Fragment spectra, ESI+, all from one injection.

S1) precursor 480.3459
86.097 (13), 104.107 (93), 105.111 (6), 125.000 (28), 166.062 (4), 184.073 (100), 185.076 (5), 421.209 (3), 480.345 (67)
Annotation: Assigned ions: 125.000 C2H6O4P+, 104.107 C5H14NO+. Likely formula C24H50NO6P ([M+H]+, ion C24H51NO6P+). Likely class: Glycerophospholipids. Estimated probability 0.97. RT 410 s.

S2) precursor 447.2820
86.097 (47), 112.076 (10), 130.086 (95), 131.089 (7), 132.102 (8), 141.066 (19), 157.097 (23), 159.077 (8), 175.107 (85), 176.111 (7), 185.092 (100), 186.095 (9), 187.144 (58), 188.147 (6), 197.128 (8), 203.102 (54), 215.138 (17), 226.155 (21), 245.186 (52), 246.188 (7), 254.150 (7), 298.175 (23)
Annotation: Fragment formulas: 185.092 C8H13N2O3+, 175.107 C7H15N2O3+, 130.086 C6H12NO2+. Likely formula C20H38N4O7 ([M+H]+, ion C20H39N4O7+). Estimated probability 0.99. RT 219 s.
Candidates for C20H38N4O7 [M+H]+, with the chance of each: CC(C)CC(NC(=O)C(CC(C)C)NC(=O)C(NC(=O)C(N)C(C)O)C(C)O)C(=O)O (in silico) 7%; CCC(C)C(NC(=O)C(CC(C)C)NC(=O)C(NC(=O)C(N)C(C)O)C(C)O)C(=O)O (in silico) 3%; CCC(C)C(NC(=O)C(NC(=O)C(N)C(C)O)C(C)O)C(=O)NC(CC(C)C)C(=O)O (in silico) 3%; other 87%

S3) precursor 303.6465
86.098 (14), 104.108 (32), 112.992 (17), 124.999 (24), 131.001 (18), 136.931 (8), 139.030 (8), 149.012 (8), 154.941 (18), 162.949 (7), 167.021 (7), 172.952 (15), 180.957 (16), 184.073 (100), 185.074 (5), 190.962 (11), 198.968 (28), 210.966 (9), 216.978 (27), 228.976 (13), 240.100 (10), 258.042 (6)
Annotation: No annotation. RT 408 s.

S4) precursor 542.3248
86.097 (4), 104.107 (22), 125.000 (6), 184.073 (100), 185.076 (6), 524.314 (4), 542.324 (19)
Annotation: Main product ions: 125.000 C2H6O4P+, 104.107 C5H14NO+. [M+H]+ of LPC 20:5, C28H48NO7P (rule-based lipid annotation). RT 391 s.

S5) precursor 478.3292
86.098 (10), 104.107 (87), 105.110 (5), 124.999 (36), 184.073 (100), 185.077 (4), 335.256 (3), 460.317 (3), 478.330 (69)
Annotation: Peaks explained: 124.999 C2H6O4P+, 104.107 C5H14NO+. Ion formula C24H49NO6P+; adduct and structure open. Likely class: Glycerophospholipids. Estimated probability 1.00. RT 389 s.

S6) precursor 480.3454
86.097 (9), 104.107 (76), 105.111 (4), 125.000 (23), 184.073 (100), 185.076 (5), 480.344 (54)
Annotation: Peaks explained: 125.000 C2H6O4P+, 104.107 C5H14NO+, 86.097 C5H12N+. Ion formula C24H51NO6P+; adduct and structure open. Likely class: Glycerophospholipids. Estimated probability 1.00. RT 403 s.

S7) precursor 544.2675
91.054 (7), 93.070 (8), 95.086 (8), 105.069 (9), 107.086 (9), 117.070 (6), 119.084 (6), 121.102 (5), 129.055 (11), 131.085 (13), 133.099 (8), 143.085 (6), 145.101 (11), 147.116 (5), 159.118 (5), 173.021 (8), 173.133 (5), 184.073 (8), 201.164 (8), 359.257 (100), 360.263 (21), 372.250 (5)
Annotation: Fragment formulas: 359.257 C23H35O3+, 145.101 C11H13+, 131.085 C10H11+, 129.055 C6H9O3+. Ion formula C26H43NO9P+; adduct and structure open. Likely class: Glycerophospholipids. Estimated probability 1.00. RT 379 s.

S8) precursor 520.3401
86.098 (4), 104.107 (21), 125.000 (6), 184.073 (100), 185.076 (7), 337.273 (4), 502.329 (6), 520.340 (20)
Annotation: Peaks explained: 125.000 C2H6O4P+, 104.107 C5H14NO+. Fragments are those of a lysophosphatidylcholine. Mass fits LPC 18:2, C26H50NO7P, as [M+H]+. RT 408 s.

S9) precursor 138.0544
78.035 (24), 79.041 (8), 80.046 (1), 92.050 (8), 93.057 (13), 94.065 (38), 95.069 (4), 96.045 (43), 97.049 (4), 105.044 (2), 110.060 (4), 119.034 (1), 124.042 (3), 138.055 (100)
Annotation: The precursor loses CO (carbon monoxide) to 110.060, CO2 (carbon dioxide) to 94.065. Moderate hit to Homarine, C[n+]1ccccc1C(=O)[O-]; C7H7NO2 as [M+H]+. The formula is firmer than the structure. Could also be Trigonelline (C[n+]1cccc(C(=O)[O-])c1). Compound class: Organoheterocyclic compounds / Pyridines and derivatives. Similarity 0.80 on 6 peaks. RT 16 s.

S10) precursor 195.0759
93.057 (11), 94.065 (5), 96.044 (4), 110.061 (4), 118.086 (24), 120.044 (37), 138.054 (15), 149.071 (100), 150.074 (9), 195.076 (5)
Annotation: Likely formula C9H10N2O3 ([M+H]+, ion C9H11N2O3+). Estimated probability 0.88. RT 18 s.
Candidates for C9H10N2O3 [M+H]+, with the chance of each: 2-[(6-methylpyridine-3-carbonyl)amino]acetic acid, Cc1ccc(C(=O)NCC(=O)O)cn1 (in silico) 7%; 2-[(2-methylpyridine-3-carbonyl)amino]acetic acid, Cc1ncccc1C(=O)NCC(=O)O (in silico) 3%; other 90%

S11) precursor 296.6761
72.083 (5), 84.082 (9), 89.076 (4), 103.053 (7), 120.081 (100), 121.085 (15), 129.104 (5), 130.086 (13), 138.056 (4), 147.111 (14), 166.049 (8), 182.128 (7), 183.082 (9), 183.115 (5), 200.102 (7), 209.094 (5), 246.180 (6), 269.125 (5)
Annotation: No confident match or formula. RT 62 s.

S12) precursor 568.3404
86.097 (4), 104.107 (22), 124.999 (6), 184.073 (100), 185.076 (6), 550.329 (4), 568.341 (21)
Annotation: Fragments: 124.999 C2H6O4P+, 104.107 C5H14NO+. lysophosphatidylcholine; LPC 22:6; C30H50NO7P; [M+H]+. RT 409 s.

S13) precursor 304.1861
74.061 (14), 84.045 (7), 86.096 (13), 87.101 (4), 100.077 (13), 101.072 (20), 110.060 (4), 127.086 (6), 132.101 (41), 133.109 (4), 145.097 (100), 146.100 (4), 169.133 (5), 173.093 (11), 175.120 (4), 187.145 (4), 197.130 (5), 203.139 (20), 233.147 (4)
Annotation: Main product ions: 203.139 C9H19N2O3+, 145.097 C6H13N2O2+, 101.072 C4H9N2O+. Likely formula C13H25N3O5 ([M+H]+, ion C13H26N3O5+). Likely class: Polypeptides. Estimated probability 0.97. RT 66 s.
Candidates for C13H25N3O5 [M+H]+, with the chance of each: Ala-Thr-Leu, CC(C)CC(NC(=O)C(NC(=O)C(C)N)C(C)O)C(=O)O 10%; Thr-Ala-Leu, CC(C)CC(NC(=O)C(C)NC(=O)C(N)C(C)O)C(=O)O 6%; Ala-Thr-Ile, CCC(C)C(NC(=O)C(NC(=O)C(C)N)C(C)O)C(=O)O 4%; other 80%

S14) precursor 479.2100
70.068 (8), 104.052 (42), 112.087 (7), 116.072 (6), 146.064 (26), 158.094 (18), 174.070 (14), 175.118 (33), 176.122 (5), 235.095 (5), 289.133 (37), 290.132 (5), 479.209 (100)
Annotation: Fragment formulas: 289.133 C11H21N4O3S+, 104.052 C4H10NS+. Likely formula C18H34N6O5S2 ([M+H]+, ion C18H35N6O5S2+). Likely class: Carboxylic acids and derivatives. Estimated probability 0.98. RT 165 s.
Candidates for C18H34N6O5S2 [M+H]+, with the chance of each: CSCCC(NC(C)=O)C(=O)NC(CCSC)C(=O)NC(CCCNC(=N)N)C(=O)O (in silico) 14%; other 86%

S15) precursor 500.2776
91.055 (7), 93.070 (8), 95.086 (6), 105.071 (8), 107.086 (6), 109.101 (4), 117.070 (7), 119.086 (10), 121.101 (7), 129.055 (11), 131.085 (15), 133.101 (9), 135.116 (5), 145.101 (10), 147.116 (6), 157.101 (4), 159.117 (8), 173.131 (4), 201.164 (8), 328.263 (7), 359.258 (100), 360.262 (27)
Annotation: Main product ions: 359.258 C23H35O3+, 145.101 C11H13+, 133.101 C10H13+, 131.085 C10H11+, 129.055 C6H9O3+, 119.086 C9H11+. Lipid: LPE 20:5 (C25H42NO7P, [M+H]+). The chain is known only by its carbons and double bonds. RT 383 s.

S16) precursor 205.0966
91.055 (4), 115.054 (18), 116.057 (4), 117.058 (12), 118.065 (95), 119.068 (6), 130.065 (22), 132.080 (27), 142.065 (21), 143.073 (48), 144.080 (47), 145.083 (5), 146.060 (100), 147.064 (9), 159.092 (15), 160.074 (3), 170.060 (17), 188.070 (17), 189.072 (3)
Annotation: Main product ions: 146.060 C9H8NO+, 144.080 C10H10N+, 142.065 C10H8N+, 132.080 C9H10N+, 130.065 C9H8N+, 118.065 C8H8N+. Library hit: Tryptophan; C11H12N2O2; [M+H]+; NC(Cc1c[nH]c2ccccc12)C(=O)O. Class: Organoheterocyclic compounds > Indoles and derivatives. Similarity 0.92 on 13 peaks. RT 55 s.

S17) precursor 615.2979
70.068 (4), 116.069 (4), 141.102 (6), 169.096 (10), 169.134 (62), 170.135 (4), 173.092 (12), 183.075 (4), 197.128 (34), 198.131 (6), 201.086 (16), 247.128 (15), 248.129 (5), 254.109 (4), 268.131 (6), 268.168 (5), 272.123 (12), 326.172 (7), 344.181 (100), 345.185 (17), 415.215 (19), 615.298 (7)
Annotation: Fragments: 344.181 C15H26N3O6+, 169.134 C9H17N2O+. Likely formula C26H42N6O11 ([M+H]+, ion C26H43N6O11+). Likely class: Polypeptides. Estimated probability 0.97. RT 76 s.

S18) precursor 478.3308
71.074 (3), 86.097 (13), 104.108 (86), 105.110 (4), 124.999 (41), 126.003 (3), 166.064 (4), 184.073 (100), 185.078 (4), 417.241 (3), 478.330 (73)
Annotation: Ion formula C24H49NO6P+; adduct and structure open. Likely class: Glycerophospholipids. Estimated probability 1.00. RT 390 s.

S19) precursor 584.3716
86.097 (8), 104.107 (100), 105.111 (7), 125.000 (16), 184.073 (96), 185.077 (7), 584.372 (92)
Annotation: Fragment formulas: 125.000 C2H6O4P+, 104.107 C5H14NO+, 86.097 C5H12N+. Lipid: LPC 23:5 (C31H54NO7P, [M+H]+). RT 406 s.

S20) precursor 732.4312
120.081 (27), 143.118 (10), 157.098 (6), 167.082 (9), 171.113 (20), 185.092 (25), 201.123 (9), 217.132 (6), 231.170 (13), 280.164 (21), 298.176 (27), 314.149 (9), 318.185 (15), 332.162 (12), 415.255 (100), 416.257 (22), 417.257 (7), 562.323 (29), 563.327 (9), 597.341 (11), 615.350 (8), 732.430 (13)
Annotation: Likely formula C36H57N7O9 ([M+H]+, ion C36H58N7O9+). Estimated probability 0.92. RT 265 s.

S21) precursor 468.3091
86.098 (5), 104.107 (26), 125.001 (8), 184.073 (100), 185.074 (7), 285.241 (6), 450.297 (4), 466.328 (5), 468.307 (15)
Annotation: Main product ions: 125.001 C2H6O4P+, 104.107 C5H14NO+. Level 3: LPC 14:0 | C22H46NO7P | [M+H]+. The spectrum gives chain length, not branching or attachment site. RT 385 s.

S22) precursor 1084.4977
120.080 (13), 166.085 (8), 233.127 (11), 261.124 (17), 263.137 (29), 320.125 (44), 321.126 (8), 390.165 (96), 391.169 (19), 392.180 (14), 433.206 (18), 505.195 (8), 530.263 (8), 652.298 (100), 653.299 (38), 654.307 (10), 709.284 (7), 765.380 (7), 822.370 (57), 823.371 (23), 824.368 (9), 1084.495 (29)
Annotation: No confident match or formula. RT 280 s.

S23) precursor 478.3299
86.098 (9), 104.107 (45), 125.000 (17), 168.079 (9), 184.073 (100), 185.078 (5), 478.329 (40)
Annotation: Fragment formulas: 168.079 C5H15NO3P+, 125.000 C2H6O4P+, 104.107 C5H14NO+. Ion formula C24H49NO6P+; adduct and structure open. Likely class: Glycerophospholipids. Estimated probability 1.00. RT 395 s.

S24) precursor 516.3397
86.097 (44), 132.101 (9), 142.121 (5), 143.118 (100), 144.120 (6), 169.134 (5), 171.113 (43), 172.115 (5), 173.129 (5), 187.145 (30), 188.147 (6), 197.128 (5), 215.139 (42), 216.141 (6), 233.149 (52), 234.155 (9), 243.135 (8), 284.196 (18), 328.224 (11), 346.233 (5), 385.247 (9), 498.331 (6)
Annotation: Main product ions: 284.196 C14H26N3O3+, 233.149 C10H21N2O4+, 215.139 C10H19N2O3+, 187.145 C9H19N2O2+, 171.113 C8H15N2O2+, 143.118 C7H15N2O+. Likely formula C24H45N5O7 ([M+H]+, ion C24H46N5O7+). Likely class: Carboxylic acids and derivatives. Estimated probability 0.96. RT 258 s.

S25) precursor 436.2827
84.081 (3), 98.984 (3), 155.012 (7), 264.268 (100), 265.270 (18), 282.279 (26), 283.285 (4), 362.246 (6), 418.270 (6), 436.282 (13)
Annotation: Peaks explained: 418.270 C21H41NO5P+, 362.246 C18H37NO4P+, 282.279 C18H36NO+, 264.268 C18H34N+. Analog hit: LPE O-16:1 | [M+H]+ | delta -2.0157 | -H2. Likely C21H42NO6P, observed as [M+H]+. Suggests two fewer hydrogens (one more ring or double bond). The formula is firmer than the structure. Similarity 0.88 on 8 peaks. RT 403 s.

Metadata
Source given for the study: food metagenome
Mass spectrometer: maXis
Method: dilution 5x
Material: langostino
Dataset: GFOP - subsets - Qemistree
Keywords: food, global foodomics
